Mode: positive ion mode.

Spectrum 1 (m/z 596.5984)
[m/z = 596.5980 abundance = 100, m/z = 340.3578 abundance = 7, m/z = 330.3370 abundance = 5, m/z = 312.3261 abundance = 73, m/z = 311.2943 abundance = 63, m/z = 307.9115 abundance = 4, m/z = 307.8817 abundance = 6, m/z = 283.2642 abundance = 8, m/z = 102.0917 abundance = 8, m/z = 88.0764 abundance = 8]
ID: Composition C38H78NO3+; not identified further. (p = 1.00). RT 459 s.
Peak formulas, by exact mass: 283.2642: C18H35O2+; 311.2943: C20H39O2+; 312.3261: C20H42NO+; 330.3370: C20H44NO2+; 340.3578: C22H46NO+; 596.5980: C38H78NO3+ (precursor)

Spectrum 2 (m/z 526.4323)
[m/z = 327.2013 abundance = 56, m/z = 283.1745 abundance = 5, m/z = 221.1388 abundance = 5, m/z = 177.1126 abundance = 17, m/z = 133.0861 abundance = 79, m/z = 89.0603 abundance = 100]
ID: Ion C27H60NO8+, likely [M+NH4]+ of C27H56O8; structure open. (p = 0.99). RT 431 s.
Candidates for C27H56O8 [M+NH4]+, with the chance of each: CCCCCCCCCCCCCOCCOCCOCCOCCOCCOCCOCCO, p=0.19; CCCCCCCCCCCC(C)OCCOCCOCCOCCOCCOCCOCCO (in silico), p=0.10; other, p=0.71
Peak formulas, by exact mass: 327.2013: C14H31O8+ (C13H29N lost)

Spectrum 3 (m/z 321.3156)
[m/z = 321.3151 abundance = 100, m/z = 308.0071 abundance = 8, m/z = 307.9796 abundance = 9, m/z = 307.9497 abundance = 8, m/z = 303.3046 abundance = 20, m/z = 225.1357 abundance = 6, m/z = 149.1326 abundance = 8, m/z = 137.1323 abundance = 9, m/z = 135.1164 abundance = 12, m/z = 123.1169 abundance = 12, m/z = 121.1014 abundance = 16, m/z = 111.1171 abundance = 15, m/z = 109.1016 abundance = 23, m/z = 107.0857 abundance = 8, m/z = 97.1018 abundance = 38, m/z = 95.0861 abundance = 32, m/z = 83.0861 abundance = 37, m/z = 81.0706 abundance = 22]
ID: Composition C22H41O+; not identified further. Possibly formed in the source. (p = 1.00). RT 486 s.
Peak formulas, by exact mass: 81.0706: C6H9+; 83.0861: C6H11+; 95.0861: C7H11+; 97.1018: C7H13+; 107.0857: C8H11+; 109.1016: C8H13+; 111.1171: C8H15+; 121.1014: C9H13+; 123.1169: C9H15+ (C13H26O lost); 135.1164: C10H15+ (C12H26O lost); 137.1323: C10H17+ (C12H24O lost); 149.1326: C11H17+ (C11H24O lost); 303.3046: C22H39+ (H2O lost); 321.3151: C22H41O+ (precursor)

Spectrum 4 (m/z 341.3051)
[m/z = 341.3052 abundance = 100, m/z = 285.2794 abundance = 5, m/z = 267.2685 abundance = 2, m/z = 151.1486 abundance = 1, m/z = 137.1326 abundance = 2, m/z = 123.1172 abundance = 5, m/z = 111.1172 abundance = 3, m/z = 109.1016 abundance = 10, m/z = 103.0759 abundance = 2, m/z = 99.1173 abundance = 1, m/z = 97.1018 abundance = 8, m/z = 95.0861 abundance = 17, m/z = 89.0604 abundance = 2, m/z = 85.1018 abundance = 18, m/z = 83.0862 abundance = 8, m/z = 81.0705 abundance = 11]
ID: Composition C21H41O3+; not identified further. (p = 1.00). RT 458 s.
Peak formulas, by exact mass: 81.0705: C6H9+; 83.0862: C6H11+; 85.1018: C6H13+; 95.0861: C7H11+; 97.1018: C7H13+; 99.1173: C7H15+; 103.0759: C5H11O2+; 109.1016: C8H13+; 111.1172: C8H15+; 123.1172: C9H15+; 137.1326: C10H17+; 151.1486: C11H19+ (C10H22O3 lost); 267.2685: C18H35O+ (C3H6O2 lost); 285.2794: C18H37O2+ (C3H4O lost); 341.3052: C21H41O3+ (precursor)

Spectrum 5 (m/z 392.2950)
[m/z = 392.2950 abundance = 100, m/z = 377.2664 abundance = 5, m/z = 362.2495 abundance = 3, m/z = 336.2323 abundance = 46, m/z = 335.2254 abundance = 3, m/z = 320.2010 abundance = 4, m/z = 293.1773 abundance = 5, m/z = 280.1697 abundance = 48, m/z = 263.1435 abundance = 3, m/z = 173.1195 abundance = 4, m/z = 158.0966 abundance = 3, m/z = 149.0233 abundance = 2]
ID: Ion C27H38NO+, likely [M+H]+ of C27H37NO; structure open. (p = 0.80). RT 455 s.
Peak formulas, by exact mass: 158.0966: C11H12N+; 263.1435: C19H19O+ (C8H19N lost); 280.1697: C19H22NO+ (C8H16 lost); 293.1773: C20H23NO+•; 320.2010: C22H26NO+ (C5H12 lost); 336.2323: C23H30NO+ (C4H8 lost); 362.2495: C25H32NO+ (C2H6 lost); 392.2950: C27H38NO+ (precursor)

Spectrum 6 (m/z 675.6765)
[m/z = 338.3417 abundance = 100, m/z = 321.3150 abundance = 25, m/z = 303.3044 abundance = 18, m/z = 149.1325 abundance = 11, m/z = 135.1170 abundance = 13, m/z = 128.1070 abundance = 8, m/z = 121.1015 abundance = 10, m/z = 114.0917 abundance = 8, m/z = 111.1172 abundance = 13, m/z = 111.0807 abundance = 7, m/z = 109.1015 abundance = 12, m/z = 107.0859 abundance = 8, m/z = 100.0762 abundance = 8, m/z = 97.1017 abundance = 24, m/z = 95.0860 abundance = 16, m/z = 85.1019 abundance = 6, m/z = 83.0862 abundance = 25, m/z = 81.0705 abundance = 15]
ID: Composition C44H87N2O2+; not identified further. (p = 0.99). RT 486 s.
Peak formulas, by exact mass: 81.0705: C6H9+; 83.0862: C6H11+; 85.1019: C6H13+; 95.0860: C7H11+; 97.1017: C7H13+; 100.0762: C5H10NO+; 107.0859: C8H11+; 109.1015: C8H13+; 111.0807: C7H11O+; 111.1172: C8H15+; 114.0917: C6H12NO+; 121.1015: C9H13+; 128.1070: C7H14NO+; 135.1170: C10H15+; 149.1325: C11H17+; 303.3044: C22H39+; 321.3150: C22H41O+; 338.3417: C22H44NO+

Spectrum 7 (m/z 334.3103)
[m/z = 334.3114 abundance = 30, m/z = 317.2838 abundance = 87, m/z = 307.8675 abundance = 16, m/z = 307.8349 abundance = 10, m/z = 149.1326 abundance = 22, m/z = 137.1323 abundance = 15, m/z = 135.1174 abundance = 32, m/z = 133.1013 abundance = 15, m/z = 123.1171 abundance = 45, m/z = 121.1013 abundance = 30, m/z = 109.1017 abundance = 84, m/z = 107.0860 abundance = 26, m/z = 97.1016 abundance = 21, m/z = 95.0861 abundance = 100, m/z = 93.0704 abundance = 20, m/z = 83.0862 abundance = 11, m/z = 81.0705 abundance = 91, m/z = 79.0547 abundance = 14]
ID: Composition C22H40NO+; not identified further. (p = 1.00). RT 447 s.
Peak formulas, by exact mass: 79.0547: C6H7+; 81.0705: C6H9+; 83.0862: C6H11+; 93.0704: C7H9+; 95.0861: C7H11+; 97.1016: C7H13+; 107.0860: C8H11+; 109.1017: C8H13+; 121.1013: C9H13+; 123.1171: C9H15+; 133.1013: C10H13+; 135.1174: C10H15+ (C12H25NO lost); 137.1323: C10H17+ (C12H23NO lost); 149.1326: C11H17+ (C11H23NO lost); 317.2838: C22H37O+ (NH3 lost); 334.3114: C22H40NO+ (precursor)

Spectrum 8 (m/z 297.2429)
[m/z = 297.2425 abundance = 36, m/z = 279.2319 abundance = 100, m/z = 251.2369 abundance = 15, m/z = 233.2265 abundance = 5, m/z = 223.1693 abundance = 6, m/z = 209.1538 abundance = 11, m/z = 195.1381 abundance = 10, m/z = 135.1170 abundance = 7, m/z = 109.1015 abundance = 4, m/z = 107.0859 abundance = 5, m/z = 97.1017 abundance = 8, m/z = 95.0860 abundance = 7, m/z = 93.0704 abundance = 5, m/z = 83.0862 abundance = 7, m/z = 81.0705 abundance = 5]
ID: Composition C18H33O3+; not identified further. (p = 1.00). RT 421 s.
Peak formulas, by exact mass: 81.0705: C6H9+; 83.0862: C6H11+; 93.0704: C7H9+; 95.0860: C7H11+; 97.1017: C7H13+; 107.0859: C8H11+ (C10H22O3 lost); 109.1015: C8H13+ (C10H20O3 lost); 135.1170: C10H15+ (C8H18O3 lost); 195.1381: C12H19O2+ (C6H14O lost); 209.1538: C13H21O2+ (C5H12O lost); 223.1693: C14H23O2+ (C4H10O lost); 233.2265: C17H29+ (CH2O2 + H2O lost); 251.2369: C17H31O+ (CH2O2 lost); 279.2319: C18H31O2+ (H2O lost); 297.2425: C18H33O3+ (precursor)

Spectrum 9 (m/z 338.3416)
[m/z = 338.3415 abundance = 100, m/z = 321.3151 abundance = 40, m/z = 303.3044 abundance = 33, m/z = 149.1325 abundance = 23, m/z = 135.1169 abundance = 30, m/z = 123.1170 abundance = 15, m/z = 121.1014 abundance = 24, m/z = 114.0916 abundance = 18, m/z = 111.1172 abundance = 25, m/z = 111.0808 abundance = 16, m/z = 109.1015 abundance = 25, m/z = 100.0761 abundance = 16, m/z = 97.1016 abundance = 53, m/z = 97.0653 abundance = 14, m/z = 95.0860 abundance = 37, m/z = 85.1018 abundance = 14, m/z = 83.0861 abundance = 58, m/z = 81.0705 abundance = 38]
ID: Composition C22H44NO+; not identified further. Possibly formed in the source. (p = 1.00). RT 488 s.
Peak formulas, by exact mass: 81.0705: C6H9+; 83.0861: C6H11+; 85.1018: C6H13+; 95.0860: C7H11+; 97.0653: C6H9O+; 97.1016: C7H13+; 100.0761: C5H10NO+; 109.1015: C8H13+; 111.0808: C7H11O+; 111.1172: C8H15+; 114.0916: C6H12NO+; 121.1014: C9H13+; 123.1170: C9H15+; 135.1169: C10H15+; 149.1325: C11H17+ (C11H27NO lost); 303.3044: C22H39+ (H2O + NH3 lost); 321.3151: C22H41O+ (NH3 lost); 338.3415: C22H44NO+ (precursor)

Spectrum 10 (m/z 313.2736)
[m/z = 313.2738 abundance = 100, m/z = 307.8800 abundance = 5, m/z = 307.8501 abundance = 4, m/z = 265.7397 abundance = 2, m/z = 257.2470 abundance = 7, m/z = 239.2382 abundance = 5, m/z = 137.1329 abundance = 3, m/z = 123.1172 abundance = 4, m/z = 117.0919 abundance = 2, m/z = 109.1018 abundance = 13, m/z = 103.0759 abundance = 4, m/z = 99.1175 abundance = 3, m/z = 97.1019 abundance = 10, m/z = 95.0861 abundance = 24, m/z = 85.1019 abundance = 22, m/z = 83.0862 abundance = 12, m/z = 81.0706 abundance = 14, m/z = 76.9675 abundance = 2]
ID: Composition C19H37O3+; not identified further. (p = 1.00). RT 435 s.
Peak formulas, by exact mass: 81.0706: C6H9+; 83.0862: C6H11+; 85.1019: C6H13+; 95.0861: C7H11+; 97.1019: C7H13+; 99.1175: C7H15+; 103.0759: C5H11O2+; 109.1018: C8H13+; 117.0919: C6H13O2+ (C13H24O lost); 123.1172: C9H15+ (C10H22O3 lost); 137.1329: C10H17+ (C9H20O3 lost); 239.2382: C16H31O+ (C3H6O2 lost); 313.2738: C19H37O3+ (precursor)

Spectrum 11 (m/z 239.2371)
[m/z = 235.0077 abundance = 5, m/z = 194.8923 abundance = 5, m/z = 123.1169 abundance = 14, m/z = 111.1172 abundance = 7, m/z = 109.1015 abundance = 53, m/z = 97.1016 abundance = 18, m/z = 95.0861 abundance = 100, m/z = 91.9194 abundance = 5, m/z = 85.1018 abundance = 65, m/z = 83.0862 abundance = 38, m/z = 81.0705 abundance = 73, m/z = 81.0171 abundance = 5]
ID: Composition C16H31O+; not identified further. Class: Fatty Acyls. (p = 1.00). RT 439 s.
Peak formulas, by exact mass: 81.0705: C6H9+ (C10H22O lost); 83.0862: C6H11+ (C10H20O lost); 85.1018: C6H13+ (C10H18O lost); 95.0861: C7H11+ (C9H20O lost); 97.1016: C7H13+ (C9H18O lost); 109.1015: C8H13+ (C8H18O lost); 111.1172: C8H15+ (C8H16O lost); 123.1169: C9H15+ (C7H16O lost)

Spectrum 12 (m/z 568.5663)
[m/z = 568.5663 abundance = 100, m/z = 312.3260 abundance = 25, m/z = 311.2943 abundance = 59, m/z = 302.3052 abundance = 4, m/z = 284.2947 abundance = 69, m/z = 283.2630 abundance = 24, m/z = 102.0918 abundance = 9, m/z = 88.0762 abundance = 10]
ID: Composition C36H74NO3+; not identified further. (p = 0.99). RT 429 s.
Peak formulas, by exact mass: 283.2630: C18H35O2+; 284.2947: C18H38NO+; 302.3052: C18H40NO2+; 311.2943: C20H39O2+; 312.3260: C20H42NO+; 568.5663: C36H74NO3+ (precursor)

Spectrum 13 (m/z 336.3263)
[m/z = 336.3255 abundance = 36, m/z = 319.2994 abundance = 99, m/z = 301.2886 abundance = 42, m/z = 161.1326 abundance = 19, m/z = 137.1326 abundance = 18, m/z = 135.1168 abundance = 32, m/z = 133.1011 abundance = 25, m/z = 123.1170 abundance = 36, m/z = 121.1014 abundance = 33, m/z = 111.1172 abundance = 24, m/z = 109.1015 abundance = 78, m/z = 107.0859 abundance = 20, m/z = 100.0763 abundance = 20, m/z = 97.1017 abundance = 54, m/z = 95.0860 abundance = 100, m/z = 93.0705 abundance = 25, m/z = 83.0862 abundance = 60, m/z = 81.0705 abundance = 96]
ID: Ion C22H42NO+, likely [M+H]+ of C22H41NO; structure open. (p = 0.95). RT 461 s.
Peak formulas, by exact mass: 81.0705: C6H9+; 83.0862: C6H11+; 93.0705: C7H9+; 95.0860: C7H11+; 97.1017: C7H13+; 100.0763: C5H10NO+; 107.0859: C8H11+; 109.1015: C8H13+; 111.1172: C8H15+; 121.1014: C9H13+; 123.1170: C9H15+; 133.1011: C10H13+; 135.1168: C10H15+; 137.1326: C10H17+ (C12H25NO lost); 161.1326: C12H17+ (C10H25NO lost); 319.2994: C22H39O+ (NH3 lost); 336.3255: C22H42NO+ (precursor)

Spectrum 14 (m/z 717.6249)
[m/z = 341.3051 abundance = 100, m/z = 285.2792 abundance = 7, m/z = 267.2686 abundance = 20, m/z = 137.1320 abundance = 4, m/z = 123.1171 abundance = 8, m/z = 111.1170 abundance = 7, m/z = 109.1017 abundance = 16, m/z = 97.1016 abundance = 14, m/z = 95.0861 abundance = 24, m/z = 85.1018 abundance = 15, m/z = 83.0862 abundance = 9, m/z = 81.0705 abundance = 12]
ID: Composition C42H85O8+; not identified further. (p = 1.00). RT 457 s.
Peak formulas, by exact mass: 81.0705: C6H9+; 83.0862: C6H11+; 85.1018: C6H13+; 95.0861: C7H11+; 97.1016: C7H13+; 109.1017: C8H13+; 111.1170: C8H15+; 123.1171: C9H15+; 137.1320: C10H17+; 267.2686: C18H35O+; 285.2792: C18H37O2+; 341.3051: C21H41O3+

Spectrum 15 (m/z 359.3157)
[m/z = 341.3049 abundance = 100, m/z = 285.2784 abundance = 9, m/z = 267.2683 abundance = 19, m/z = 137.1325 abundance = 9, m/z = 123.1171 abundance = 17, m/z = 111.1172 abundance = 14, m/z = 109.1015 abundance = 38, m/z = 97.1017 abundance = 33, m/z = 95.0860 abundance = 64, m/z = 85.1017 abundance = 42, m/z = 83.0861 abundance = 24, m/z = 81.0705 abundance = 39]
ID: [M+H]+ of C21H42O4. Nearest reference: MG 18:0; the fit is partial. RT 458 s.
Peak formulas, by exact mass: 81.0705: C6H9+; 83.0861: C6H11+; 85.1017: C6H13+; 95.0860: C7H11+; 97.1017: C7H13+; 109.1015: C8H13+; 111.1172: C8H15+; 123.1171: C9H15+; 137.1325: C10H17+; 267.2683: C18H35O+ (C3H8O3 lost); 341.3049: C21H41O3+ (H2O lost)

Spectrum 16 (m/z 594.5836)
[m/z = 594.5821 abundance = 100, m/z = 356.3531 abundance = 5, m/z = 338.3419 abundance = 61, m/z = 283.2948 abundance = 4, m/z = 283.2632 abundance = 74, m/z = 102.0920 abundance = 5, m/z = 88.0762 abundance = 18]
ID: Composition C38H76NO3+; not identified further. (p = 0.98). RT 433 s.
Peak formulas, by exact mass: 88.0762: C4H10NO+; 102.0920: C5H12NO+; 283.2632: C18H35O2+; 338.3419: C22H44NO+; 356.3531: C22H46NO2+; 594.5821: C38H76NO3+ (precursor)

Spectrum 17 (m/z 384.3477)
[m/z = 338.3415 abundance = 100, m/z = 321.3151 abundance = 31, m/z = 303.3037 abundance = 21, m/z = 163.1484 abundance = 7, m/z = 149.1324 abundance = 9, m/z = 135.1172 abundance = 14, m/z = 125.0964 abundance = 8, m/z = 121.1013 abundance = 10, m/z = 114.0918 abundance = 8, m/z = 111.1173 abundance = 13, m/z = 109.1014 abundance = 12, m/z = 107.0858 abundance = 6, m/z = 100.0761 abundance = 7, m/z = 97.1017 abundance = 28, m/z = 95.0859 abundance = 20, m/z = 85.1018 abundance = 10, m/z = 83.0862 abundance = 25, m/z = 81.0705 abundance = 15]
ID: Ion C23H46NO3+, likely [M+H]+ of C23H45NO3; structure open. (p = 0.98). RT 449 s.
Candidates for C23H45NO3 [M+H]+, with the chance of each: 23-amino-23-oxotricosanoic acid, NC(=O)CCCCCCCCCCCCCCCCCCCCCC(=O)O, p=0.14; other, p=0.86
Peak formulas, by exact mass: 81.0705: C6H9+; 83.0862: C6H11+; 85.1018: C6H13+; 95.0859: C7H11+; 97.1017: C7H13+; 100.0761: C5H10NO+; 107.0858: C8H11+; 109.1014: C8H13+; 111.1173: C8H15+; 114.0918: C6H12NO+; 121.1013: C9H13+; 125.0964: C8H13O+; 135.1172: C10H15+; 149.1324: C11H17+; 163.1484: C12H19+; 321.3151: C22H41O+ (CH5NO2 lost); 338.3415: C22H44NO+ (CH2O2 lost)

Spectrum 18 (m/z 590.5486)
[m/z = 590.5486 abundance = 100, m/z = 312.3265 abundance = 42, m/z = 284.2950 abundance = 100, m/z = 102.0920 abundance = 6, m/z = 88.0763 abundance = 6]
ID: Composition C36H73NNaO3+; not identified further. This ion alone may not settle the call. (p = 0.97). RT 432 s.
Peak formulas, by exact mass: 88.0763: C4H10NO+; 102.0920: C5H12NO+; 284.2950: C18H38NO+; 312.3265: C20H42NO+; 590.5486: C36H73NNaO3+ (precursor)

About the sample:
Sample origin: Pseudomonas sp.
Instrument: Q-Exactive
Study design: Non-targeted MS/MS screening of three Pseudomonas isolates from agricultural soils that produce surfactant molecules. Cultures of each strain were analysed, apparently at different conditions or extraction types, alongside blanks and a QC.
Strain: SVMP4
Title: Non-targted MS/MS Natural Product Screening of Pseudomonas strains
